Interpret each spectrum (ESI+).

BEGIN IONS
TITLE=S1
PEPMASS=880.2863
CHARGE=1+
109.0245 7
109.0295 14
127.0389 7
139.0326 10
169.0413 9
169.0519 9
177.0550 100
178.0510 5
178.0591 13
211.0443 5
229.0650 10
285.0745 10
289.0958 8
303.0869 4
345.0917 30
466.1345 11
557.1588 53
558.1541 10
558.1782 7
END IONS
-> Assigned ions: 345.0917 C25H13O2+, 177.0550 C10H9O3+, 109.0295 C6H5O2+. Ion formula C40H50NO21+; adduct and structure open. Class: Carboxylic acids and derivatives. Estimated probability 0.98. Elutes at 0.3 min. Energy setting: 20.

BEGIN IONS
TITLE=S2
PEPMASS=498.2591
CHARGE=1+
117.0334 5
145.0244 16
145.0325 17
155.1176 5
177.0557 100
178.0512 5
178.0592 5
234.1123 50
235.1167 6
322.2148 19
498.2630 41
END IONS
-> Diagnostic: 177.0557 feruloyl acylium. C27H35N3O6, [M+H]+: Di-feruloyl-spermidine or an isomer (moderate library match). N(CCCCNCCCNC(=O)C=Cc1ccc(O)c(OC)c1)C(=O)C=Cc1ccc(O)c(OC)c1. Belongs to Phenols. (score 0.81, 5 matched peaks). Elutes at 0.3 min. Energy setting: 20.

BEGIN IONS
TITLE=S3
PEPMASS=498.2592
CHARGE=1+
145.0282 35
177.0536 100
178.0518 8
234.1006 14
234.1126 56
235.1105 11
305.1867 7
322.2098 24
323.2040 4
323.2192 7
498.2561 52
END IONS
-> Assigned ions: 305.1867 C17H25N2O3+, 234.1126 C13H16NO3+, 145.0282 C9H5O2+. Putatively Di-feruloyl-spermidine (C27H35N3O6, [M+H]+): COc1cc(C=CC(=O)NCCCCNCCCNC(=O)C=Cc2ccc(O)c(OC)c2)ccc1O. Compound class: Benzenoids / Phenols. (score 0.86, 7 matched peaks). Elutes at 0.3 min. Energy setting: 20.

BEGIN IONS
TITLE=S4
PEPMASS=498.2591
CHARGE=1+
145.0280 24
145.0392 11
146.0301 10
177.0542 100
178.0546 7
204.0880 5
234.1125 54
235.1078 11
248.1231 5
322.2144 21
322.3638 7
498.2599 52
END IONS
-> Marker ions: 177.0542 feruloyl acylium. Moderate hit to Di-feruloyl-spermidine, COc1cc(C=CC(=O)NCCCCNCCCNC(=O)C=Cc2ccc(O)c(OC)c2)ccc1O; C27H35N3O6 as [M+H]+. The formula is firmer than the structure. Compound class: Phenols. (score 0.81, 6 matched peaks). Elutes at 0.3 min. Energy setting: 20.

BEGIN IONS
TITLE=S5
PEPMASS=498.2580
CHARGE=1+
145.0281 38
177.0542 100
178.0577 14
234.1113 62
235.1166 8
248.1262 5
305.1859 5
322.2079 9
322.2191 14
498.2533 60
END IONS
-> Marker ions: 177.0542 feruloyl acylium. Level 3: C27H35N3O6 | [M+H]+ | Di-feruloyl-spermidine or isomer | C(CNCCCCNC(=O)C=Cc1ccc(O)c(OC)c1)CNC(=O)C=Cc1ccc(O)c(OC)c1. (Benzenoids / Phenols). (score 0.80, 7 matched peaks). Elutes at 0.3 min. Energy setting: 20.

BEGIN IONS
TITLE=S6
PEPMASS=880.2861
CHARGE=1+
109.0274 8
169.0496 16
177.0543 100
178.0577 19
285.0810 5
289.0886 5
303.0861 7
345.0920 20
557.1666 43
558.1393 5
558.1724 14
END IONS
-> Peaks explained: 557.1666 C28H29O12+, 177.0543 C10H9O3+. [M+NH4]+ of C40H46O21: COc1cc(C=CC(=O)OCC2OC(COC(C)=O)(OC3OC(COC(C)=O)C(OC(C)=O)C(O)C3OC(C)=O)C(OC(=O)C=Cc3ccc(O)c(OC)c3)C2O)ccc1O, or an isomer much like it. Class: Carboxylic acids and derivatives. Estimated probability 0.98. Elutes at 0.4 min. Energy setting: 20.
Structure candidates for C40H46O21 [M+NH4]+, most likely first: COc1cc(C=CC(=O)OCC2OC(COC(C)=O)(OC3OC(COC(C)=O)C(OC(C)=O)C(O)C3OC(C)=O)C(OC(=O)C=Cc3ccc(O)c(OC)c3)C2O)ccc1O, p=0.42 | COc1cc(C=CC(=O)OCC2OC(COC(C)=O)(OC3OC(COC(C)=O)C(O)C(OC(C)=O)C3OC(C)=O)C(OC(=O)C=Cc3ccc(O)c(OC)c3)C2O)ccc1O, p=0.23 | COc1cc(C=CC(=O)OCC2OC(COC(C)=O)(OC3OC(COC(C)=O)C(OC(C)=O)C(OC(C)=O)C3O)C(OC(=O)C=Cc3ccc(O)c(OC)c3)C2O)ccc1O, p=0.17 | something else, p=0.18

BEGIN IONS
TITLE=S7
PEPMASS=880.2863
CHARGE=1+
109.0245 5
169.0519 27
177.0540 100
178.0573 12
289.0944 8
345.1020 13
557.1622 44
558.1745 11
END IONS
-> Assigned ions: 557.1622 C28H29O12+, 345.1020 C11H21O12+, 177.0540 C10H9O3+. Ion formula C40H50NO21+; adduct and structure open. Class: Carboxylic acids and derivatives. Estimated probability 1.00. Elutes at 0.4 min. Energy setting: 20.

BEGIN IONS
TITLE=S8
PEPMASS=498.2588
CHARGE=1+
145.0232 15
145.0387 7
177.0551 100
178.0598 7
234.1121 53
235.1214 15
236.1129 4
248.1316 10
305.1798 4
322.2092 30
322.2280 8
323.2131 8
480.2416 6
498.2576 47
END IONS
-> Fragments: 235.1214 C16H15N2+, 234.1121 C13H16NO3+, 177.0551 C10H9O3+, 145.0232 C4H5N2O4+. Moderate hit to Di-feruloyl-spermidine, COc1cc(C=CC(=O)NCCCCNCCCNC(=O)C=Cc2ccc(O)c(OC)c2)ccc1O; C27H35N3O6 as [M+H]+. The formula is firmer than the structure. (Phenols). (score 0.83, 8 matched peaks). Elutes at 0.4 min. Energy setting: 20.

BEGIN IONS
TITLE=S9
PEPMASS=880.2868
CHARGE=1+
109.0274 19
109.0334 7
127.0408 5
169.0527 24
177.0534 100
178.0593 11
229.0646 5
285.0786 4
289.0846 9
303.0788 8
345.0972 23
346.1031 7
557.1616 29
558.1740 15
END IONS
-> Main product ions: 557.1616 C28H29O12+, 345.0972 C18H17O7+, 177.0534 C10H9O3+. Ion formula C40H50NO21+; adduct and structure open. Class: Carboxylic acids and derivatives. Estimated probability 0.98. Elutes at 0.3 min. Energy setting: 20.

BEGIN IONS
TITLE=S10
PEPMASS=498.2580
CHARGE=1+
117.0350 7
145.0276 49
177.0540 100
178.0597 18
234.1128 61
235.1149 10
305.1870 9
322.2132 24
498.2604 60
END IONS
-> Marker ions: 177.0540 feruloyl acylium. Formula C27H35N3O6, ion [M+H]+. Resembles Di-feruloyl-spermidine (C(CCNCCCNC(=O)C=Cc1ccc(O)c(OC)c1)CNC(=O)C=Cc1ccc(O)c(OC)c1) but not peak for peak; possibly an isomer. Class: Benzenoids / Phenols. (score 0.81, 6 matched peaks). Elutes at 0.3 min. Energy setting: 20.

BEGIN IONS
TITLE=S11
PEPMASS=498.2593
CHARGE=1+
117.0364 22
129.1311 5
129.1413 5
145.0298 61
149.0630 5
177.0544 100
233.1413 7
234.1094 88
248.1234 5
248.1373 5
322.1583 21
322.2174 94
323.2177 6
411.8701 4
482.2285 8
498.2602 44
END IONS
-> Characteristic ions: 177.0544 feruloyl acylium. C27H35N3O6, [M+H]+: Di-feruloyl-spermidine or an isomer (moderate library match). COc1cc(C=CC(=O)NCCCCNCCCNC(=O)C=Cc2ccc(O)c(OC)c2)ccc1O. Compound class: Benzenoids / Phenols. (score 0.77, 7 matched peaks). Elutes at 0.4 min. Energy setting: 20.

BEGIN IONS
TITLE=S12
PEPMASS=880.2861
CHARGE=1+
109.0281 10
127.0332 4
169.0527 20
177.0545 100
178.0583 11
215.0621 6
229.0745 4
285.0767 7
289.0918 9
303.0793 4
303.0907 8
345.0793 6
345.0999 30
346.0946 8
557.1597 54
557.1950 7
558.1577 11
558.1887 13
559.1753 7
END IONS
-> Fragment formulas: 558.1887 C17H36NO19+, 289.0918 C12H17O8+, 177.0545 C10H9O3+, 109.0281 C6H5O2+. Ion formula C40H50NO21+; adduct and structure open. Class: Carboxylic acids and derivatives. Estimated probability 0.98. Elutes at 0.4 min. Energy setting: 20.

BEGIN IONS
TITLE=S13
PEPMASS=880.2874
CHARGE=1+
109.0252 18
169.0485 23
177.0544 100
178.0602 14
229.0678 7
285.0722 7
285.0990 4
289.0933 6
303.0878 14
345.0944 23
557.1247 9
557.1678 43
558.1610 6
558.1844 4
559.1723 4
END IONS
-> Main product ions: 345.0944 C18H17O7+, 303.0878 C16H15O6+, 177.0544 C10H9O3+, 169.0485 C8H9O4+. [M+NH4]+ of C40H46O21: COc1cc(C=CC(=O)OCC2OC(COC(C)=O)(OC3OC(COC(C)=O)C(OC(C)=O)C(O)C3OC(C)=O)C(OC(=O)C=Cc3ccc(O)c(OC)c3)C2O)ccc1O, or an isomer much like it. Class: Carboxylic acids and derivatives. Estimated probability 0.97. Elutes at 0.3 min. Energy setting: 20.
Structure candidates for C40H46O21 [M+NH4]+, most likely first: COc1cc(C=CC(=O)OCC2OC(COC(C)=O)(OC3OC(COC(C)=O)C(OC(C)=O)C(O)C3OC(C)=O)C(OC(=O)C=Cc3ccc(O)c(OC)c3)C2O)ccc1O, p=0.41 | COc1cc(C=CC(=O)OCC2OC(COC(C)=O)(OC3OC(COC(C)=O)C(O)C(OC(C)=O)C3OC(C)=O)C(OC(=O)C=Cc3ccc(O)c(OC)c3)C2O)ccc1O, p=0.23 | COc1cc(C=CC(=O)OCC2OC(COC(C)=O)(OC3OC(COC(C)=O)C(OC(C)=O)C(OC(C)=O)C3O)C(OC(=O)C=Cc3ccc(O)c(OC)c3)C2O)ccc1O, p=0.17 | something else, p=0.19

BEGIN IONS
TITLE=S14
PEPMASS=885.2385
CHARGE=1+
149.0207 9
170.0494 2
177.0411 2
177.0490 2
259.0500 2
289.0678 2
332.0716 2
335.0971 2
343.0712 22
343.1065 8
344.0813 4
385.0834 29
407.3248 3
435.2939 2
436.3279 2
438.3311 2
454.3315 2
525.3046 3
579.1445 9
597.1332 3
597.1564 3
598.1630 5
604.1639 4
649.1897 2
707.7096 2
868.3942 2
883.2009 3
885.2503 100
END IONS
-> [M+Na]+ of C40H46O21: COc1cc(C=CC(=O)OCC2OC(COC(C)=O)(OC3OC(COC(C)=O)C(OC(C)=O)C(O)C3OC(C)=O)C(OC(=O)C=Cc3ccc(O)c(OC)c3)C2O)ccc1O, or an isomer much like it. Class: Carboxylic acids and derivatives. Another ion of the same compound would help confirm this. Estimated probability 0.92. Elutes at 0.3 min. Energy setting: 20.

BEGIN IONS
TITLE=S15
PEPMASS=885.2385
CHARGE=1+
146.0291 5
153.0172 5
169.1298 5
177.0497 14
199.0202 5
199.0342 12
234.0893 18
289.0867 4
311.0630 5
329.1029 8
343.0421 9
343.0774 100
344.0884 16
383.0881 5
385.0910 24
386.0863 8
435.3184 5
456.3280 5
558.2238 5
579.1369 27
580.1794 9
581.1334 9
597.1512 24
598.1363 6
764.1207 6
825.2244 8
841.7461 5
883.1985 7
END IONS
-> [M+Na]+ of C40H46O21: COc1cc(C=CC(=O)OCC2OC(COC(C)=O)(OC3OC(COC(C)=O)C(OC(C)=O)C(O)C3OC(C)=O)C(OC(=O)C=Cc3ccc(O)c(OC)c3)C2O)ccc1O, or an isomer much like it. Class: Carboxylic acids and derivatives. Another ion of the same compound would help confirm this. Estimated probability 0.92. Elutes at 0.3 min. Energy setting: 20.

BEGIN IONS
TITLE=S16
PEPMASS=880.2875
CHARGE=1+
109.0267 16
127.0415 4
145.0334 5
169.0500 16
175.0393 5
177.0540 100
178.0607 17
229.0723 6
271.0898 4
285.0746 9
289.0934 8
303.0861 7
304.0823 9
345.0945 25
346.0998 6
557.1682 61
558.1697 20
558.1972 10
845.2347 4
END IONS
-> [M+NH4]+ of C40H46O21: COc1cc(C=CC(=O)OCC2OC(COC(C)=O)(OC3OC(COC(C)=O)C(OC(C)=O)C(O)C3OC(C)=O)C(OC(=O)C=Cc3ccc(O)c(OC)c3)C2O)ccc1O, or an isomer much like it. Class: Carboxylic acids and derivatives. Estimated probability 0.97. Elutes at 0.4 min. Energy setting: 20.
Structure candidates for C40H46O21 [M+NH4]+, most likely first: COc1cc(C=CC(=O)OCC2OC(COC(C)=O)(OC3OC(COC(C)=O)C(OC(C)=O)C(O)C3OC(C)=O)C(OC(=O)C=Cc3ccc(O)c(OC)c3)C2O)ccc1O, p=0.41 | COc1cc(C=CC(=O)OCC2OC(COC(C)=O)(OC3OC(COC(C)=O)C(O)C(OC(C)=O)C3OC(C)=O)C(OC(=O)C=Cc3ccc(O)c(OC)c3)C2O)ccc1O, p=0.23 | COc1cc(C=CC(=O)OCC2OC(COC(C)=O)(OC3OC(COC(C)=O)C(OC(C)=O)C(OC(C)=O)C3O)C(OC(=O)C=Cc3ccc(O)c(OC)c3)C2O)ccc1O, p=0.17 | something else, p=0.19

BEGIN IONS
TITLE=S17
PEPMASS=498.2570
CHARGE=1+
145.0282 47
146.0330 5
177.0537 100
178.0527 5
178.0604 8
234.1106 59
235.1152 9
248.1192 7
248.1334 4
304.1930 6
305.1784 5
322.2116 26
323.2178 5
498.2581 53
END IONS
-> Losses: C10H8O3 (a feruloyl unit) to 322.2116. Diagnostic: 177.0537 feruloyl acylium. Level 3: C27H35N3O6 | [M+H]+ | Di-feruloyl-spermidine or isomer | O=C(C=Cc1ccc(O)c(OC)c1)NCCCNCCCCNC(=O)C=Cc1ccc(O)c(OC)c1. Class: Phenols. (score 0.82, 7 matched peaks). Elutes at 0.2 min. Energy setting: 20.

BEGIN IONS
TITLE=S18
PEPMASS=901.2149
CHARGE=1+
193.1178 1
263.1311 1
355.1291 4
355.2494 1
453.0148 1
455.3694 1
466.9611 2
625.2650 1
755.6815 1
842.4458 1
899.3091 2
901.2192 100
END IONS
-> [M+K]+ of C40H46O21: COc1cc(C=CC(=O)OCC2OC(COC(C)=O)(OC3OC(COC(C)=O)C(OC(C)=O)C(O)C3OC(C)=O)C(OC(=O)C=Cc3ccc(O)c(OC)c3)C2O)ccc1O, or an isomer much like it. Class: Carboxylic acids and derivatives. Another ion of the same compound would help confirm this. Estimated probability 0.92. Elutes at 0.3 min. Energy setting: 20.

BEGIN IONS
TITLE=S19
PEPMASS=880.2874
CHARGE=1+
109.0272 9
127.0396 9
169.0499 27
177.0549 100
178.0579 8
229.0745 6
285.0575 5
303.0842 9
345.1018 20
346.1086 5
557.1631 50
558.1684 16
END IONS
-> Assigned ions: 557.1631 C28H29O12+, 177.0549 C10H9O3+. [M+NH4]+ of C40H46O21: COc1cc(C=CC(=O)OCC2OC(COC(C)=O)(OC3OC(COC(C)=O)C(OC(C)=O)C(O)C3OC(C)=O)C(OC(=O)C=Cc3ccc(O)c(OC)c3)C2O)ccc1O, or an isomer much like it. Class: Carboxylic acids and derivatives. Estimated probability 0.97. Elutes at 0.3 min. Energy setting: 20.
Structure candidates for C40H46O21 [M+NH4]+, most likely first: COc1cc(C=CC(=O)OCC2OC(COC(C)=O)(OC3OC(COC(C)=O)C(OC(C)=O)C(O)C3OC(C)=O)C(OC(=O)C=Cc3ccc(O)c(OC)c3)C2O)ccc1O, p=0.41 | COc1cc(C=CC(=O)OCC2OC(COC(C)=O)(OC3OC(COC(C)=O)C(O)C(OC(C)=O)C3OC(C)=O)C(OC(=O)C=Cc3ccc(O)c(OC)c3)C2O)ccc1O, p=0.23 | COc1cc(C=CC(=O)OCC2OC(COC(C)=O)(OC3OC(COC(C)=O)C(OC(C)=O)C(OC(C)=O)C3O)C(OC(=O)C=Cc3ccc(O)c(OC)c3)C2O)ccc1O, p=0.17 | something else, p=0.19

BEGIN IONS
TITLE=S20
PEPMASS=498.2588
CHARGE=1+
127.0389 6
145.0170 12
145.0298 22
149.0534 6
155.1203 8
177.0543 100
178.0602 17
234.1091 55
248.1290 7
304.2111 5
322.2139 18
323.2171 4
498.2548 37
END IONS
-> Diagnostic: 177.0543 feruloyl acylium. Formula C27H35N3O6, ion [M+H]+. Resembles Di-feruloyl-spermidine (COc1cc(C=CC(=O)NCCCCNCCCNC(=O)C=Cc2ccc(O)c(OC)c2)ccc1O) but not peak for peak; possibly an isomer. Compound class: Phenols. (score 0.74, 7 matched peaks). Elutes at 0.3 min. Energy setting: 20.

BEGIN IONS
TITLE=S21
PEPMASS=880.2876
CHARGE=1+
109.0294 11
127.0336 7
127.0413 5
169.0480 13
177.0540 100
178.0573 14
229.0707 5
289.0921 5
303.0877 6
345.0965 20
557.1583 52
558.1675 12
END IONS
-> Peaks explained: 557.1583 C17H33O20+, 345.0965 C18H17O7+, 177.0540 C10H9O3+. [M+NH4]+ of C40H46O21: COc1cc(C=CC(=O)OCC2OC(COC(C)=O)(OC3OC(COC(C)=O)C(OC(C)=O)C(O)C3OC(C)=O)C(OC(=O)C=Cc3ccc(O)c(OC)c3)C2O)ccc1O, or an isomer much like it. Class: Carboxylic acids and derivatives. Estimated probability 0.98. Elutes at 0.3 min. Energy setting: 20.
Structure candidates for C40H46O21 [M+NH4]+, most likely first: COc1cc(C=CC(=O)OCC2OC(COC(C)=O)(OC3OC(COC(C)=O)C(OC(C)=O)C(O)C3OC(C)=O)C(OC(=O)C=Cc3ccc(O)c(OC)c3)C2O)ccc1O, p=0.42 | COc1cc(C=CC(=O)OCC2OC(COC(C)=O)(OC3OC(COC(C)=O)C(O)C(OC(C)=O)C3OC(C)=O)C(OC(=O)C=Cc3ccc(O)c(OC)c3)C2O)ccc1O, p=0.23 | COc1cc(C=CC(=O)OCC2OC(COC(C)=O)(OC3OC(COC(C)=O)C(OC(C)=O)C(OC(C)=O)C3O)C(OC(=O)C=Cc3ccc(O)c(OC)c3)C2O)ccc1O, p=0.17 | something else, p=0.18

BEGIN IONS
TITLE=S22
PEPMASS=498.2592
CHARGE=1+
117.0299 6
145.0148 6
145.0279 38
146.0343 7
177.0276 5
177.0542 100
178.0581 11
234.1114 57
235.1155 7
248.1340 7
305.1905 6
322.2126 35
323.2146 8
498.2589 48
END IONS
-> Diagnostic: 177.0542 feruloyl acylium. Formula C27H35N3O6, ion [M+H]+. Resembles Di-feruloyl-spermidine (N(CCCCNC(=O)C=Cc1ccc(O)c(OC)c1)CCCNC(=O)C=Cc1ccc(O)c(OC)c1) but not peak for peak; possibly an isomer. Belongs to Phenols. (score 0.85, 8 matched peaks). Elutes at 0.3 min. Energy setting: 20.

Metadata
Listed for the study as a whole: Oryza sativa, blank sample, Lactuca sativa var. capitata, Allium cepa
Mass spectrometer: Waters Xevo G2 Q-Tof
Run details: organism: Ananas comosus; tissue: pericarp
Data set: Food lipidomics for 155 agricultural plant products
